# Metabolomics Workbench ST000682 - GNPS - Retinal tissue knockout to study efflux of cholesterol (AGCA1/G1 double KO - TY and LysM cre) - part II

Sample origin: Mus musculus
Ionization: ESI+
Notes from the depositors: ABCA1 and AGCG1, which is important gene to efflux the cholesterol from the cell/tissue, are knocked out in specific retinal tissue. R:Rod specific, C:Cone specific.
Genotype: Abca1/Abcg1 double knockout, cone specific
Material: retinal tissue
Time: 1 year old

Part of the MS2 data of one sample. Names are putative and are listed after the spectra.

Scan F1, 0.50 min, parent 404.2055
387.1809   100% "C22H27O6+ (loss of NH3)"
105.0705   32% "C8H9+"
121.0649   29% "C8H9O+"
404.2091   17% "C22H30NO6+ (precursor)"
267.1214   16%
147.0648   8% "C6H11O4+"
317.1152   7%
351.1009   5%
129.0555   5% "C6H9O3+"
281.1013   3%
69.0352   3%
387.0984   3%
369.1725   2%
119.0490   2%
351.1931   2%
337.1079   2%
351.1608   2%
93.0706   2%
Scan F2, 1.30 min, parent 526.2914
526.2924   100% "C27H45NO7P+ (precursor)"
385.2732   93% "C25H37O3+"
371.1968   27% "C19H32O5P+"
431.1733   24%
465.2249   19%
508.2842   8% "C27H43NO6P+ (loss of H2O)"
405.1684   6%
375.1084   3%
354.2803   2%
131.0863   2%
223.0495   2%
133.1019   1%
145.1021   1%
319.0483   1%
119.0863   1%
311.2399   1%
147.1167   1%
215.0842   1%
Scan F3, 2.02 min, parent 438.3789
239.1492   100% "C10H23O6+"
438.3792   81% "C23H52NO6+ (precursor)"
421.3527   44% "C23H49O6+ (loss of NH3)"
133.0862   21%
89.0608   9%
177.1119   7%
266.2845   3%
195.1227   3%
151.0968   3%
284.2950   2%
420.2876   2%
Scan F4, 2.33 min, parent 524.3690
524.3710   100% "C26H55NO7P+ (precursor)"
184.0733   23% "C5H15NO4P+"
492.3463   12% "C25H51NO6P+ (loss of CH4O)"
506.3617   11% "C26H53NO6P+ (loss of H2O)"
104.1078   5% "C5H14NO+"
341.3056   1% "C21H41O3+"
522.7011   1%
124.9991   1% "C2H6O4P+"
86.0977   1%
258.1100   1%
433.2717   1%
386.3967   1%
Scan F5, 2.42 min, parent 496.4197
496.4226   100% "C26H58NO7+ (precursor)"
283.1765   68% "C12H27O7+"
479.3961   19% "C26H55O7+ (loss of NH3)"
482.3263   16%
133.0868   15%
342.3756   13%
341.3076   11%
177.1128   9%
89.0613   7%
464.3134   4%
239.1496   2%
195.1231   2%
301.1418   2%
221.1402   1%
310.3130   1%
421.2735   1%
331.1484   1%
Scan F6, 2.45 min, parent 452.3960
239.1484   100% "C10H23O6+"
452.3935   86% "C24H54NO6+ (precursor)"
435.3664   39% "C24H51O6+ (loss of NH3)"
133.0855   21%
89.0605   9%
177.1114   6%
195.1220   3%
151.0957   2%
366.2600   2%
380.2731   1%
Scan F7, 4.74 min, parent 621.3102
621.3099   100% "C33H51O7P2+ (precursor)"
509.1848   83% "C25H35O7P2+"
565.2474   56% "C29H43O7P2+ (loss of C4H8)"
453.1228   35% "C21H27O7P2+"
335.1778   27% "C19H28O3P+"
279.1149   24% "C15H20O3P+"
271.2063   21% "C19H27O+"
223.0521   17% "C11H12O3P+"
433.1545   11% "C19H31O7P2+"
397.0610   10% "C17H19O7P2+"
215.1436   9% "C15H19O+"
297.1260   5%
241.0632   4% "C11H14O4P+"
243.1751   4% "C17H23O+"
241.1961   4% "C18H25+"
619.3340   4%
213.1643   4% "C16H21+"
377.0928   3%
Scan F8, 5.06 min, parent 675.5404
675.5457   100% "C37H76N2O6P+ (precursor)"
184.0738   66% "C5H15NO4P+"
433.3315   5%
607.3933   4%
491.3889   4% "C27H56O5P+"
522.4208   3%
607.4604   2%
491.4167   1%
124.9996   1%
252.1208   1%
539.4528   1%
484.3516   1%
191.1063   1%
539.3269   1%
607.5170   1%
Scan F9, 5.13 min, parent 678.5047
678.5067   100% "C36H73NO8P+ (precursor)"
184.0728   39% "C5H15NO4P+"
621.3107   23%
622.3133   13%
509.1843   6%
565.2469   4%
622.4549   4%
340.3585   3% "C22H46NO+"
605.4163   3% "C32H62O8P+ (loss of C4H11N)"
566.2490   2%
453.1224   2%
353.3627   2%
605.3199   2%
510.1850   2%
335.1772   2%
223.0509   1%
279.1141   1%
676.3471   1%
Scan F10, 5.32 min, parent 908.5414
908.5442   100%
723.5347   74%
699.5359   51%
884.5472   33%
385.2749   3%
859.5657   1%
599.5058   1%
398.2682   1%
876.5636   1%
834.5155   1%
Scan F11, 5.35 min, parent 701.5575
701.5585   100% "C39H78N2O6P+ (precursor)"
679.3862   61%
184.0734   49% "C5H15NO4P+"
653.4411   45%
670.4672   13%
621.3465   3%
519.3676   1%
679.4954   1%
385.2964   1%
699.3273   1%
679.3253   1%
683.5330   1%
124.9994   1%
Scan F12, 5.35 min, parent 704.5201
704.5224   100% "C38H75NO8P+ (precursor)"
701.5595   86%
184.0733   66% "C5H15NO4P+"
679.3793   32%
653.4396   22%
670.4714   6%
621.3437   2%
683.5475   1%
Scan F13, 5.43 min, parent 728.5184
728.5228   100% "C40H75NO8P+ (precursor)"
184.0730   38% "C5H15NO4P+"
429.3723   28% "C29H49O2+"
505.4290   8%
413.2654   6% "C19H42O7P+"
503.3719   4% "C31H51O5+"
505.3949   3%
539.4371   2%
522.4110   1%
429.2354   1%
726.2382   1%
165.0904   1%
124.9995   1%
383.3244   1%
669.4272   1%
539.2642   1%
191.1023   1%
411.3587   1%
Scan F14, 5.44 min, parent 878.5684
878.5679   100% "C52H81NO8P+ (precursor)"
184.0728   28% "C5H15NO4P+"
875.7698   9%
568.3406   3%
124.9997   2% "C2H6O4P+"
601.5200   2% "C39H69O4+"
550.3290   2% "C30H49NO6P+"
184.8566   2%
185.0649   2%
184.9635   1%
185.1680   1%
86.0975   1%
599.5051   1%
695.5043   1%
649.5225   1%
Scan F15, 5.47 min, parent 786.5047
786.5093   100% "C45H73NO8P+ (precursor)"
645.4872   76% "C43H65O4+"
754.5388   35%
730.5391   20%
601.5190   20% "C39H69O4+"
599.4999   3%
184.0735   3%
385.2719   3%
771.5129   2%
354.2803   1%
Scan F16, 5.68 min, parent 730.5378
730.5393   100% "C40H77NO8P+ (precursor)"
718.5905   59%
184.0740   52% "C5H15NO4P+"
703.5717   11%
700.5840   5%
185.0771   3%
125.0000   1%
718.4991   1%
Scan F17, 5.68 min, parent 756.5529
756.5538   100% "C42H79NO8P+ (precursor)"
184.0736   26% "C5H15NO4P+"
730.5396   23% "C40H77NO8P+ (loss of C2H2)"
718.5942   7%
703.5754   1%
754.1429   1%
700.5792   1%
718.5203   1%
Scan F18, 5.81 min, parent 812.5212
812.5237   100% "C47H75NO8P+ (precursor)"
671.5030   78% "C45H67O4+"
647.5042   32%
788.5254   16%
627.5327   13% "C41H71O4+"
385.2740   6% "C25H37O3+"
603.5364   2%
354.2803   1%
Scan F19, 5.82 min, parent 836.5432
651.5320   100%
836.5421   47% "C46H79NO10P+ (precursor)"
653.0067   14%
653.3978   13%
653.2136   11%
341.3045   11% "C21H41O3+"
652.6081   10%
653.5893   9% "C44H77O3+"
695.5026   9% "C40H72O7P+"
398.2689   9%
385.2735   8%
649.4615   6% "C38H66O6P+"
653.8061   6%
421.2710   4% "C21H42O6P+"
508.3034   4%
833.8770   4%
526.3135   4%
354.2998   4%
Scan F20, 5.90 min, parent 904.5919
627.5344   100% "C41H71O4+"
904.5928   21% "C47H87NO13P+ (precursor)"
887.5659   21% "C47H84O13P+ (loss of NH3)"
756.5554   18% "C42H79NO8P+"
341.3051   5% "C21H41O3+"
184.0739   5%

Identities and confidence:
F1 (404.2055): Likely formula C22H26O6 ([M+NH4]+, ion C22H30NO6+).
Structure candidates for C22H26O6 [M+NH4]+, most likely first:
- Cc1ccc(C2OC3COC(c4ccc(C)cc4)OC3C(C(O)CO)O2)cc1, p=47%
- Cc1cccc(C2OC3COC(c4cccc(C)c4)OC3C(C(O)CO)O2)c1, p=6%
- Cc1ccccc1C1OC2COC(c3ccccc3C)OC2C(C(O)CO)O1, p=5%
- Cc1ccc(C2OCC(C3OC(c4ccc(C)cc4)OC3C(O)CO)O2)cc1, p=4%
- something else, p=38%
F2 (526.2914): lysophosphatidylethanolamine; LPE 22:6; C27H44NO7P; [M+H]+. The chain is known only by its carbons and double bonds.
F3 (438.3789): Likely formula C23H48O6 ([M+NH4]+, ion C23H52NO6+).
Structure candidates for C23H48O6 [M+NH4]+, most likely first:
- 2-[2-[2-[2-(2-tridecoxyethoxy)ethoxy]ethoxy]ethoxy]ethanol, CCCCCCCCCCCCCOCCOCCOCCOCCOCCO, p=20%
- CCCCCCCCCCCC(C)OCCOCCOCCOCCOCCO (in silico), p=8%
- CC(C)CC(C)CCCC(C)CCOCCOCCOCCOCCOCCO, p=3%
- something else, p=69%
F4 (524.3690): Level 3: LPC 18:0 | C26H54NO7P | [M+H]+. Branching and the place of the chain on the backbone are not determined.
F5 (496.4197): Likely formula C26H54O7 ([M+NH4]+, ion C26H58NO7+). Class: Organooxygen compounds.
Structure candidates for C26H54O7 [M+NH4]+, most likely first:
- 3,6,9,12,15,18-Hexaoxadotriacontan-1-ol, CCCCCCCCCCCCCCOCCOCCOCCOCCOCCOCCO, p=30%
- CCCCCCCCCCCCC(C)OCCOCCOCCOCCOCCOCCO (in silico), p=7%
- something else, p=63%
F6 (452.3960): Likely formula C24H50O6 ([M+NH4]+, ion C24H54NO6+). Class: Organooxygen compounds.
Structure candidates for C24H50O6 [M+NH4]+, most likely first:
- CCCCCCCCCCCCCCOCCOCCOCCOCCOCCO, p=43%
- CCCCCCCCCCCCC(C)OCCOCCOCCOCCOCCO (in silico), p=5%
- something else, p=52%
F7 (621.3102): Likely formula C33H50O7P2 ([M+H]+, ion C33H51O7P2+). Class: Benzene and substituted derivatives.
Structure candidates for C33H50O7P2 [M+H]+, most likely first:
- CC(C)(C)c1ccc(OP2OCC3(CO2)COP(=O)(Oc2ccc(C(C)(C)C)cc2C(C)(C)C)OC3)c(C(C)(C)C)c1, p=30%
- CC(C)(C)c1ccc(OP2(=O)OCC3(CO2)COP(=O)(c2ccc(C(C)(C)C)cc2C(C)(C)C)OC3)c(C(C)(C)C)c1 (in silico), p=4%
- something else, p=66%
F8 (675.5404): Lipid: SM 32:1;O2 (C37H75N2O6P, [M+H]+).
F9 (678.5047): Fragments are those of a phosphatidylcholine. Mass fits PC 28:0, C36H72NO8P, as [M+H]+. Sum composition; the individual chains are not resolved.
F10 (908.5414): Fragments are those of a phosphatidylserine. Mass fits PS 46:12, C52H78NO10P, as [M+H]+.
F11 (701.5575): SM 34:2;O2, C39H77N2O6P, [M+H]+; sphingomyelin by its class-specific fragments.
F12 (704.5201): [M+H]+ of PC 30:1, C38H74NO8P (rule-based lipid annotation).
F13 (728.5184): [M+H]+ of PC 32:3, C40H74NO8P (rule-based lipid annotation).
F14 (878.5684): PC 44:12, C52H80NO8P, [M+H]+; phosphatidylcholine by its class-specific fragments. Sum composition; the individual chains are not resolved.
F15 (786.5047): [M+H]+ of PE 40:9, C45H72NO8P (rule-based lipid annotation). Sum composition; the individual chains are not resolved.
F16 (730.5378): [M+H]+ of PC 32:2, C40H76NO8P (rule-based lipid annotation). Possibly an in-source product of F17.
F17 (756.5529): Fragments are those of a phosphatidylcholine. Mass fits PC 34:3, C42H78NO8P, as [M+H]+.
F18 (812.5212): [M+H]+ of PE 42:10, C47H74NO8P (rule-based lipid annotation). Sum composition; the individual chains are not resolved.
F19 (836.5432): [M+H]+ of PS 40:6, C46H78NO10P (rule-based lipid annotation). Only the total of carbons and double bonds is known.
F20 (904.5919): PI 38:4, C47H83O13P, [M+NH4]+; phosphatidylinositol by its class-specific fragments. Sum composition; the individual chains are not resolved.
